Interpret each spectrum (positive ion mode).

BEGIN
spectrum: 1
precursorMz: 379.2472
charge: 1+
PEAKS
#1 67.0546 [51%] (C5H7+)
#2 69.0702 [51%] (C5H9+)
#3 79.0543 [61%] (C6H7+)
#4 81.0700 [75%] (C6H9+)
#5 91.0542 [67%] (C7H7+)
#6 93.0699 [90%] (C7H9+)
#7 95.0855 [50%] (C7H11+)
#8 105.0698 [100%] (C8H9+)
#9 107.0855 [54%] (C8H11+)
#10 117.0698 [61%] (C9H9+)
#11 119.0855 [54%] (C9H11+)
#12 121.0648 [43%] (C8H9O+)
#13 129.0699 [40%] (C10H9+)
#14 131.0854 [64%] (C10H11+)
#15 133.1012 [42%] (C10H13+)
#16 135.0804 [39%] (C9H11O+)
#17 143.0855 [38%] (C11H11+)
#18 151.1118 [51%] (C10H15O+)
END
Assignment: Likely formula C22H34O5 ([M+H]+, ion C22H35O5+). Class: Fatty Acyls. (p = 0.81). Retention 224 s.

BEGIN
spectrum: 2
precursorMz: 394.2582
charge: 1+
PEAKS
#1 67.0545 [49%] (C5H7+)
#2 79.0543 [66%] (C6H7+)
#3 81.0336 [37%]
#4 81.0699 [57%] (C6H9+)
#5 91.0542 [75%] (C7H7+)
#6 93.0698 [100%] (C7H9+)
#7 95.0855 [39%] (C7H11+)
#8 105.0698 [77%] (C8H9+)
#9 107.0855 [48%] (C8H11+)
#10 117.0697 [56%] (C9H9+)
#11 119.0855 [41%] (C9H11+)
#12 121.1010 [28%] (C9H13+)
#13 129.0697 [38%] (C10H9+)
#14 131.0854 [65%] (C10H11+)
#15 133.1011 [31%] (C10H13+)
#16 135.0803 [39%] (C9H11O+)
#17 143.0854 [38%] (C11H11+)
#18 145.1011 [29%] (C11H13+)
END
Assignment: Level 3: related to the [M+NH4]+ ion of 2(3H)-Furanone, 5-[4-[1-(acetyloxy)-4-oxo-5-[(2Z)-2-penten-1-yl]-2-cyclopenten-1-yl]butyl]dihydro-, CCC=CCC1C(=O)C=CC1(CCCCC1CCC(=O)O1)OC(C)=O, with +C2H4 (+28.0313 Da). 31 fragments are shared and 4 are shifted. So [M+NH4]+ of C22H32O5. The scaffold is a hypothesis. Retention 226 s.

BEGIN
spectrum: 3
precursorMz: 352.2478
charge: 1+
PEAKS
#1 67.0545 [50%] (C5H7+)
#2 79.0544 [57%] (C6H7+)
#3 81.0700 [66%] (C6H9+)
#4 91.0542 [98%] (C7H7+)
#5 93.0699 [70%] (C7H9+)
#6 95.0855 [45%] (C7H11+)
#7 97.0648 [41%] (C6H9O+)
#8 105.0699 [68%] (C8H9+)
#9 107.0855 [38%] (C8H11+)
#10 117.0698 [100%] (C9H9+)
#11 119.0855 [69%] (C9H11+)
#12 129.0698 [70%] (C10H9+)
#13 131.0855 [86%] (C10H11+)
#14 133.1011 [39%] (C10H13+)
#15 141.0698 [37%] (C11H9+)
#16 143.0855 [81%] (C11H11+)
#17 145.1011 [57%] (C11H13+)
#18 157.1011 [50%] (C12H13+)
END
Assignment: Likely formula C20H30O4 ([M+NH4]+, ion C20H34NO4+). (p = 0.97). Retention 229 s.

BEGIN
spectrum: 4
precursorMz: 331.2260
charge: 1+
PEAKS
#1 67.0545 [57%] (C5H7+)
#2 81.0700 [69%] (C6H9+)
#3 91.0542 [48%] (C7H7+)
#4 93.0699 [62%] (C7H9+)
#5 95.0855 [52%] (C7H11+)
#6 101.0597 [90%] (C5H9O2+)
#7 105.0698 [55%] (C8H9+)
#8 107.0855 [44%] (C8H11+)
#9 117.0698 [61%] (C9H9+)
#10 119.0855 [43%] (C9H11+)
#11 129.0546 [76%] (C6H9O3+)
#12 129.0696 [43%] (C10H9+)
#13 131.0855 [73%] (C10H11+)
#14 143.0855 [43%] (C11H11+)
#15 145.1012 [50%] (C11H13+)
#16 187.1481 [100%] (C14H19+)
#17 299.2000 [47%] (C20H27O2+ (loss of CH4O))
#18 331.2263 [47%] (C21H31O3+ (precursor))
END
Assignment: The ion is C21H31O3+. (p = 1.00). Retention 233 s.

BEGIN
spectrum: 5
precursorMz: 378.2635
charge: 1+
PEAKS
#1 67.0545 [66%] (C5H7+)
#2 69.0702 [100%] (C5H9+)
#3 79.0544 [70%] (C6H7+)
#4 81.0700 [88%] (C6H9+)
#5 91.0542 [67%] (C7H7+)
#6 93.0699 [79%] (C7H9+)
#7 95.0855 [62%] (C7H11+)
#8 105.0698 [72%] (C8H9+)
#9 107.0855 [57%] (C8H11+)
#10 117.0698 [71%] (C9H9+)
#11 119.0855 [66%] (C9H11+)
#12 129.0698 [65%] (C10H9+)
#13 131.0856 [83%] (C10H11+)
#14 143.0855 [59%] (C11H11+)
#15 145.1012 [49%] (C11H13+)
#16 157.1012 [46%] (C12H13+)
#17 169.1011 [59%] (C13H13+)
#18 171.1168 [46%] (C13H15+)
END
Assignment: The ion is C22H36NO4+. (p = 1.00). Retention 236 s.

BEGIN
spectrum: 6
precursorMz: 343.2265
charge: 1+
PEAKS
#1 67.0546 [64%] (C5H7+)
#2 79.0544 [69%] (C6H7+)
#3 81.0700 [89%] (C6H9+)
#4 91.0542 [84%] (C7H7+)
#5 93.0698 [81%] (C7H9+)
#6 95.0855 [62%] (C7H11+)
#7 105.0698 [80%] (C8H9+)
#8 117.0698 [84%] (C9H9+)
#9 119.0855 [78%] (C9H11+)
#10 129.0698 [73%] (C10H9+)
#11 131.0855 [97%] (C10H11+)
#12 133.1011 [67%] (C10H13+)
#13 143.0855 [80%] (C11H11+)
#14 145.1011 [68%] (C11H13+)
#15 157.1012 [66%] (C12H13+)
#16 169.1012 [61%] (C13H13+)
#17 325.2158 [100%] (C22H29O2+ (loss of H2O))
#18 343.2262 [82%] (C22H31O3+ (precursor))
END
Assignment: The ion is C22H31O3+. (p = 1.00). Retention 240 s.

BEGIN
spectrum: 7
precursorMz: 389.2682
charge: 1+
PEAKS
#1 67.0546 [66%] (C5H7+)
#2 79.0544 [50%] (C6H7+)
#3 81.0700 [66%] (C6H9+)
#4 91.0541 [48%] (C7H7+)
#5 93.0699 [64%] (C7H9+)
#6 95.0855 [59%] (C7H11+)
#7 105.0698 [100%] (C8H9+)
#8 117.0698 [43%] (C9H9+)
#9 119.0855 [45%] (C9H11+)
#10 131.0855 [64%] (C10H11+)
#11 145.1011 [43%] (C11H13+)
#12 157.1011 [43%] (C12H13+)
#13 169.1010 [59%] (C13H13+)
#14 183.1167 [44%] (C14H15+)
#15 265.1938 [42%]
#16 307.2051 [55%]
#17 325.2155 [50%] (C22H29O2+ (loss of C2H8O2))
#18 353.2477 [60%] (C24H33O2+ (loss of 2 H2O))
END
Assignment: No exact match. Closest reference: FA 20:5;O ([M+H-H2O]+ 301.2162), shifted by +88.0524 (+C4H8O2). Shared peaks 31, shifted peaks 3. Ion formula C24H37O4+. The scaffold is a hypothesis. Retention 240 s.

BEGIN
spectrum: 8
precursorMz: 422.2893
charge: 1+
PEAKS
#1 67.0546 [47%] (C5H7+)
#2 79.0544 [71%] (C6H7+)
#3 81.0700 [65%] (C6H9+)
#4 91.0542 [80%] (C7H7+)
#5 93.0699 [76%] (C7H9+)
#6 95.0855 [45%] (C7H11+)
#7 105.0699 [100%] (C8H9+)
#8 107.0855 [41%] (C8H11+)
#9 115.0866 [59%]
#10 117.0698 [65%] (C9H9+)
#11 119.0855 [62%] (C9H11+)
#12 129.0698 [49%] (C10H9+)
#13 131.0855 [64%] (C10H11+)
#14 133.1012 [52%] (C10H13+)
#15 135.0804 [37%] (C9H11O+)
#16 143.0855 [47%] (C11H11+)
#17 145.1012 [42%] (C11H13+)
#18 169.1011 [38%] (C13H13+)
END
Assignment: The ion is C24H40NO5+. (p = 1.00). Retention 245 s.

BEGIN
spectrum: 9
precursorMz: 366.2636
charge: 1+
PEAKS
#1 67.0545 [59%] (C5H7+)
#2 69.0702 [51%] (C5H9+)
#3 79.0544 [57%] (C6H7+)
#4 81.0700 [100%] (C6H9+)
#5 91.0542 [53%] (C7H7+)
#6 93.0698 [81%] (C7H9+)
#7 95.0855 [70%] (C7H11+)
#8 105.0698 [72%] (C8H9+)
#9 107.0855 [47%] (C8H11+)
#10 117.0698 [49%] (C9H9+)
#11 119.0855 [51%] (C9H11+)
#12 129.0698 [52%] (C10H9+)
#13 131.0854 [66%] (C10H11+)
#14 143.0857 [50%] (C11H11+)
#15 145.1013 [54%] (C11H13+)
#16 171.1168 [47%] (C13H15+)
#17 329.2468 [69%]
#18 347.2580 [49%]
END
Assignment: The ion is C21H36NO4+. (p = 0.99). Retention 251 s.

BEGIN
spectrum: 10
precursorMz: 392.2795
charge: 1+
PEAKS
#1 57.0703 [35%] (C4H9+)
#2 67.0546 [45%] (C5H7+)
#3 69.0702 [57%] (C5H9+)
#4 79.0544 [43%] (C6H7+)
#5 81.0700 [63%] (C6H9+)
#6 91.0542 [46%] (C7H7+)
#7 93.0698 [64%] (C7H9+)
#8 95.0854 [55%] (C7H11+)
#9 104.9679 [38%]
#10 105.0698 [43%] (C8H9+)
#11 107.0855 [31%] (C8H11+)
#12 117.0699 [42%] (C9H9+)
#13 119.0856 [35%] (C9H11+)
#14 122.9784 [37%]
#15 131.0855 [57%] (C10H11+)
#16 133.0604 [35%]
#17 149.0234 [100%] (C8H5O3+)
#18 373.2068 [37%]
END
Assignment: The ion is C23H38NO4+. (p = 1.00). Retention 253 s.

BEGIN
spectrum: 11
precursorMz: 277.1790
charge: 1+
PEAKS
#1 67.0544 [7%] (C5H7+)
#2 69.0701 [6%] (C5H9+)
#3 81.0700 [23%] (C6H9+)
#4 93.0699 [9%] (C7H9+)
#5 95.0855 [13%] (C7H11+)
#6 105.0699 [9%] (C8H9+)
#7 107.0855 [10%] (C8H11+)
#8 111.0439 [13%] (C6H7O2+)
#9 121.1012 [9%] (C9H13+)
#10 133.1012 [11%] (C10H13+)
#11 135.1168 [9%] (C10H15+)
#12 137.0597 [100%] (C8H9O2+)
#13 147.1170 [11%] (C11H15+)
#14 161.0961 [8%] (C11H13O+)
#15 175.1120 [8%] (C12H15O+)
#16 203.1804 [9%]
#17 231.1736 [7%] (C16H23O+ (loss of CH2O2))
#18 277.1795 [14%] (C17H25O3+ (precursor))
END
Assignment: The ion is C17H25O3+. (p = 1.00). Retention 256 s.

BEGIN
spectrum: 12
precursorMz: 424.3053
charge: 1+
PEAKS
#1 67.0545 [40%] (C5H7+)
#2 79.0544 [47%] (C6H7+)
#3 81.0700 [46%] (C6H9+)
#4 91.0542 [77%] (C7H7+)
#5 93.0699 [56%] (C7H9+)
#6 105.0699 [58%] (C8H9+)
#7 117.0698 [60%] (C9H9+)
#8 119.0855 [100%] (C9H11+)
#9 126.0219 [40%]
#10 129.0698 [42%] (C10H9+)
#11 131.0855 [65%] (C10H11+)
#12 143.0856 [41%] (C11H11+)
#13 145.1012 [75%] (C11H13+)
#14 147.0803 [96%] (C10H11O+)
#15 147.1168 [36%] (C11H15+)
#16 159.1168 [39%] (C12H15+)
#17 169.1011 [67%] (C13H13+)
#18 187.1117 [59%] (C13H15O+)
END
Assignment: The ion is C24H42NO5+. (p = 1.00). Retention 256 s.

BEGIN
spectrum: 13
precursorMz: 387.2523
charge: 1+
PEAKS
#1 67.0545 [43%] (C5H7+)
#2 79.0544 [44%] (C6H7+)
#3 81.0700 [60%] (C6H9+)
#4 87.0441 [66%] (C4H7O2+)
#5 91.0542 [54%] (C7H7+)
#6 93.0698 [59%] (C7H9+)
#7 105.0698 [84%] (C8H9+)
#8 115.0390 [43%] (C5H7O3+)
#9 117.0698 [47%] (C9H9+)
#10 119.0855 [46%] (C9H11+)
#11 129.0696 [42%] (C10H9+)
#12 131.0854 [72%] (C10H11+)
#13 133.1011 [51%] (C10H13+)
#14 143.0703 [56%] (C7H11O3+)
#15 145.1012 [47%] (C11H13+)
#16 169.1011 [48%] (C13H13+)
#17 211.1480 [100%] (C16H19+)
#18 387.2514 [92%] (C24H35O4+ (precursor))
END
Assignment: The ion is C24H35O4+. (p = 0.99). Retention 259 s.

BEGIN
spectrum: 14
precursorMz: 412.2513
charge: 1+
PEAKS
#1 67.0545 [12%] (C5H7+)
#2 81.0700 [16%] (C6H9+)
#3 93.0699 [14%] (C7H9+)
#4 95.0855 [14%] (C7H11+)
#5 105.0698 [15%] (C8H9+)
#6 107.0855 [11%] (C8H11+)
#7 119.0855 [14%] (C9H11+)
#8 121.1011 [17%] (C9H13+)
#9 126.0219 [100%] (C2H8NO3S+)
#10 131.0855 [9%] (C10H11+)
#11 133.1011 [14%] (C10H13+)
#12 147.1168 [9%] (C11H15+)
#13 189.1636 [10%] (C14H21+)
#14 203.1795 [17%] (C15H23+)
#15 245.2260 [13%] (C18H29+)
#16 269.2258 [19%] (C20H29+)
#17 287.2363 [41%] (C20H31O+)
#18 412.2517 [41%] (C22H38NO4S+ (precursor))
END
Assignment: C22H37NO4S, seen as [M+H]+: FA 20:4 amide of taurine. Double-bond position and branching are not determined. Belongs to N-acyl amide. Retention 267 s.

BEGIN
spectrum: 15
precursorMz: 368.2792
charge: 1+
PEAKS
#1 67.0545 [57%] (C5H7+)
#2 71.0857 [82%] (C5H11+)
#3 79.0543 [45%] (C6H7+)
#4 81.0700 [65%] (C6H9+)
#5 91.0542 [77%] (C7H7+)
#6 93.0699 [58%] (C7H9+)
#7 95.0855 [59%] (C7H11+)
#8 99.0804 [59%] (C6H11O+)
#9 101.0596 [61%] (C5H9O2+)
#10 105.0698 [68%] (C8H9+)
#11 106.0498 [55%]
#12 117.0698 [87%] (C9H9+)
#13 119.0855 [50%] (C9H11+)
#14 131.0854 [100%] (C10H11+)
#15 133.1010 [52%] (C10H13+)
#16 143.0854 [46%] (C11H11+)
#17 145.1012 [58%] (C11H13+)
#18 169.1012 [53%] (C13H13+)
END
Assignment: The ion is C21H38NO4+. (p = 0.99). Retention 276 s.

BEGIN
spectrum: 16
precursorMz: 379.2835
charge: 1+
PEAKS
#1 57.0703 [29%] (C4H9+)
#2 67.0545 [21%] (C5H7+)
#3 69.0702 [18%] (C5H9+)
#4 79.0543 [15%] (C6H7+)
#5 81.0700 [30%] (C6H9+)
#6 85.0649 [22%] (C5H9O+)
#7 91.0542 [19%] (C7H7+)
#8 93.0698 [26%] (C7H9+)
#9 95.0855 [24%] (C7H11+)
#10 105.0698 [38%] (C8H9+)
#11 107.0856 [20%] (C8H11+)
#12 119.0854 [19%] (C9H11+)
#13 122.0962 [25%]
#14 135.0805 [15%] (C9H11O+)
#15 135.1169 [18%] (C10H15+)
#16 177.1274 [20%] (C12H17O+)
#17 361.2738 [65%] (C23H37O3+ (loss of H2O))
#18 379.2823 [100%] (C23H39O4+ (precursor))
END
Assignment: The ion is C23H39O4+. (p = 0.93). Retention 279 s.

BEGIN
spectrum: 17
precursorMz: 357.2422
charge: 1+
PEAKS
#1 67.0545 [85%] (C5H7+)
#2 79.0544 [61%] (C6H7+)
#3 81.0700 [72%] (C6H9+)
#4 91.0542 [92%] (C7H7+)
#5 93.0699 [88%] (C7H9+)
#6 95.0855 [70%] (C7H11+)
#7 105.0698 [78%] (C8H9+)
#8 117.0698 [91%] (C9H9+)
#9 119.0855 [69%] (C9H11+)
#10 129.0698 [59%] (C10H9+)
#11 131.0855 [87%] (C10H11+)
#12 133.1011 [54%] (C10H13+)
#13 145.1011 [55%] (C11H13+)
#14 147.1167 [65%] (C11H15+)
#15 169.1012 [56%] (C13H13+)
#16 189.1273 [100%] (C13H17O+)
#17 215.1068 [55%] (C14H15O2+)
#18 357.2434 [73%] (C23H33O3+ (precursor))
END
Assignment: The ion is C23H33O3+. (p = 1.00). Retention 280 s.

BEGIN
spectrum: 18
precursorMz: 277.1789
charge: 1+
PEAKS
#1 81.0699 [11%] (C6H9+)
#2 95.0854 [4%]
#3 109.0647 [6%] (C7H9O+)
#4 111.0440 [12%] (C6H7O2+)
#5 121.1010 [3%]
#6 125.0596 [3%]
#7 133.1010 [3%]
#8 135.1167 [4%]
#9 137.0596 [100%] (C8H9O2+)
#10 138.0629 [3%]
#11 147.1167 [5%] (C11H15+)
#12 149.0961 [3%]
#13 161.0960 [5%] (C11H13O+)
#14 175.1116 [5%] (C12H15O+)
#15 203.1794 [6%] (C15H23+ (loss of C2H2O3))
#16 231.1742 [7%] (C16H23O+ (loss of CH2O2))
#17 249.1845 [4%]
#18 277.1793 [7%] (C17H25O3+ (precursor))
END
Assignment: The ion is C17H25O3+. (p = 1.00). Retention 282 s.

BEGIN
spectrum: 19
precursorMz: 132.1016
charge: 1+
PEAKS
#1 69.0702 [4%] (C5H9+ (loss of CH5NO2))
#2 86.0964 [100%] (C5H12N+ (loss of CH2O2))
#3 87.0997 [3%]
#4 88.0042 [20%]
#5 89.0019 [10%]
#6 97.0095 [12%]
#7 98.0071 [7%]
#8 115.9640 [4%]
#9 132.1018 [3%] (C6H14NO2+ (precursor))
END
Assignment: Likely formula C6H13NO2 ([M+H]+, ion C6H14NO2+). Class: Carboxylic acids and derivatives. (p = 1.00). Retention 284 s.
Structure candidates for C6H13NO2 [M+H]+, most likely first: Leucine, CC(C)CC(N)C(=O)O 0.13; Isoleucine, CCC(C)C(N)C(=O)O 0.06; Norleucine, CCCCC(N)C(=O)O 0.04; other 0.77

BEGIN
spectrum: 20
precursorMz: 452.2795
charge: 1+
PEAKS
#1 81.0699 [1%]
#2 91.0542 [1%]
#3 96.0054 [2%] (C2H3NNaO2+)
#4 105.0698 [1%]
#5 124.0368 [7%] (C4H7NNaO2+)
#6 126.0217 [1%]
#7 139.0239 [4%]
#8 142.0299 [1%]
#9 152.0319 [3%] (C5H7NNaO3+)
#10 188.0350 [18%]
#11 236.1256 [1%]
#12 290.1718 [2%] (C15H25NNaO3+)
#13 304.1868 [1%]
#14 361.2590 [3%]
#15 388.2821 [38%] (C22H39NNaO3+ (loss of CH4OS))
#16 389.2843 [4%]
#17 434.2690 [1%]
#18 452.2802 [100%] (C23H43NNaO4S+ (precursor))
END
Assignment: Likely formula C23H43NO4S ([M+Na]+, ion C23H43NNaO4S+). Class: Carboxylic acids and derivatives. (p = 0.94). Retention 285 s.

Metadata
Source given for the study: environmental samples
Instrument: Q Exactive
Preparation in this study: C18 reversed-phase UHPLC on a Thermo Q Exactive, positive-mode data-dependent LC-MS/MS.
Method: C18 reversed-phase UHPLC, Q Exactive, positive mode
Dataset: EMP 500 Metabolomics
